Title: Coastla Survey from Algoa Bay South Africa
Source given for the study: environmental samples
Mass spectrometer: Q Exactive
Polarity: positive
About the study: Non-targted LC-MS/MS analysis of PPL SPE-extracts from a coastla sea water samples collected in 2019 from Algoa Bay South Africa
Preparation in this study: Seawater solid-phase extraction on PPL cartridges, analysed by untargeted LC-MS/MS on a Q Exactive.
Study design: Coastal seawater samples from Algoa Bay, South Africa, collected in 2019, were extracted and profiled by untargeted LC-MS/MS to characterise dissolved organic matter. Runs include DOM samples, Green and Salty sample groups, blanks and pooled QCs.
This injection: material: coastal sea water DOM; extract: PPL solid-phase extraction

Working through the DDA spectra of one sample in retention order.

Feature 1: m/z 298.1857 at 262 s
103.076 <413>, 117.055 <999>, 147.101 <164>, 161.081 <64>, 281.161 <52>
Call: Ion C12H28NO7+, likely [M+NH4]+ of C12H24O7; structure open. Class: Carboxylic acids and derivatives. Confidence 1.00.
Candidates for C12H24O7 [M+NH4]+, with the chance of each: COCCOCCOCCOCCOCC(=O)OC 0.43 | COCCOCCOCCOCCOC(=O)COC 0.25 | not listed 0.32
Peaks: 103.076 C5H11O2+ | 117.055 C5H9O3+ | 147.101 C7H15O3+ | 161.081 C7H13O4+ | 281.161 C12H25O7+

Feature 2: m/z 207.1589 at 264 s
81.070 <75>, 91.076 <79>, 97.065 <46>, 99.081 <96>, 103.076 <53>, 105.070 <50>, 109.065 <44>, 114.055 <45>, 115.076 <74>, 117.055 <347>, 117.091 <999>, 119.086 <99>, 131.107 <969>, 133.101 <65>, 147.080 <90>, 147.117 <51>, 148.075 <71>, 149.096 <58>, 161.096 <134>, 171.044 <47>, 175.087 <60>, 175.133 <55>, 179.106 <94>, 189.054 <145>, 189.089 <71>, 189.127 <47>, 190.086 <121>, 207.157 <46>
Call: Ion C10H23O4+, likely [M+H]+ of C10H22O4; structure open. Class: Organooxygen compounds. Confidence 0.94.
Peaks: 81.070 C6H9+ | 91.076 C4H11O2+ | 97.065 C6H9O+ | 99.081 C6H11O+ | 103.076 C5H11O2+ | 105.070 C8H9+ | 109.065 C7H9O+ | 117.091 C6H13O2+ | 119.086 C9H11+ | 131.107 C7H15O2+ | 175.133 C9H19O3+ | 207.157 C10H23O4+ (precursor)

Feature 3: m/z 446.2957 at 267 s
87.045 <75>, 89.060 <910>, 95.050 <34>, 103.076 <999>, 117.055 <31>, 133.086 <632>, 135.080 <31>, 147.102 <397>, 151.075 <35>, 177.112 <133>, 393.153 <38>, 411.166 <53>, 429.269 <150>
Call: Ion C19H44NO10+, likely [M+NH4]+ of C19H40O10; structure open. Class: Organooxygen compounds. Confidence 0.95.
Candidates for C19H40O10 [M+NH4]+, with the chance of each: nonaethylene glycol monomethyl ether, COCCOCCOCCOCCOCCOCCOCCOCCOCCO 0.50 | not listed 0.50
Peaks: 87.045 C4H7O2+ | 89.060 C4H9O2+ | 103.076 C5H11O2+ | 147.102 C7H15O3+ | 177.112 C8H17O4+ | 429.269 C19H41O10+

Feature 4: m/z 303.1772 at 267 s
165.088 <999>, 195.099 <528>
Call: Composition C11H23N6O4+; not identified further. Confidence 0.90.
Peaks: 165.088 C6H9N6+

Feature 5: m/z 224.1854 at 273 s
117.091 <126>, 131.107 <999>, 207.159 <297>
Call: Ion C10H26NO4+, likely [M+NH4]+ of C10H22O4; structure open. Class: Organooxygen compounds. Confidence 0.99.
Candidates for C10H22O4 [M+NH4]+, with the chance of each: COCC(C)OCC(C)OCC(C)O 0.08 | 3-[3-(3-methoxypropoxy)propoxy]propan-1-ol, COCCCOCCCOCCCO 0.07 | 1-[1-(2-methoxypropoxy)propan-2-yloxy]propan-2-ol, COC(C)COCC(C)OCC(C)O 0.07 | 1-[2-(2-methoxypropoxy)propoxy]propan-2-ol, COC(C)COC(C)COCC(C)O 0.03 | not listed 0.75
Peaks: 117.091 C6H13O2+ | 131.107 C7H15O2+ | 207.159 C10H23O4+

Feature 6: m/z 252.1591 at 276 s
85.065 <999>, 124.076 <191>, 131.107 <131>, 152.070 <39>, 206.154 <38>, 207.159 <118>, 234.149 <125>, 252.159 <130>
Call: Composition C14H22NO3+; not identified further. Confidence 1.00.
Peaks: 85.065 C5H9O+ | 124.076 C7H10NO+ | 131.107 C7H15O2+ | 234.149 C14H20NO2+ | 252.159 C14H22NO3+ (precursor)

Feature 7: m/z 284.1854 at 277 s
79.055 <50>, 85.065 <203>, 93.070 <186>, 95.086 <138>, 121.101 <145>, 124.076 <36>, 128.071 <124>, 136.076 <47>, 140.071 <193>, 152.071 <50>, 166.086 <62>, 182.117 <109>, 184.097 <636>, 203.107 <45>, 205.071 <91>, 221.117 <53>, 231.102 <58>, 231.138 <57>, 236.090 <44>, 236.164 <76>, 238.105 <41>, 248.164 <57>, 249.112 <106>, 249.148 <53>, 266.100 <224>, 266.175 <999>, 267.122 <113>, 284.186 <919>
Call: Composition C15H26NO4+; not identified further. Confidence 1.00.
Peaks: 79.055 C6H7+ | 85.065 C5H9O+ | 93.070 C7H9+ | 95.086 C7H11+ | 121.101 C9H13+ | 128.071 C6H10NO2+ | 136.076 C8H10NO+ | 140.071 C7H10NO2+ | 152.071 C8H10NO2+ | 166.086 C9H12NO2+ | 182.117 C10H16NO2+ | 184.097 C9H14NO3+ | 203.107 C13H15O2+ | 221.117 C13H17O3+ | 231.138 C15H19O2+ | 236.164 C14H22NO2+ | 248.164 C15H22NO2+ | 249.148 C15H21O3+ | 266.175 C15H24NO3+ | 284.186 C15H26NO4+ (precursor)

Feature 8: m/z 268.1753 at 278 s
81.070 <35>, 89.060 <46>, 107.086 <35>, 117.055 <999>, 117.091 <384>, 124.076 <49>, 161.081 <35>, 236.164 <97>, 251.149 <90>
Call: Ion C11H26NO6+, likely [M+NH4]+ of C11H22O6; structure open. Class: Carboxylic acids and derivatives. Confidence 0.99.
Peaks: 89.060 C4H9O2+ | 117.055 C5H9O3+ | 117.091 C6H13O2+ | 251.149 C11H23O6+
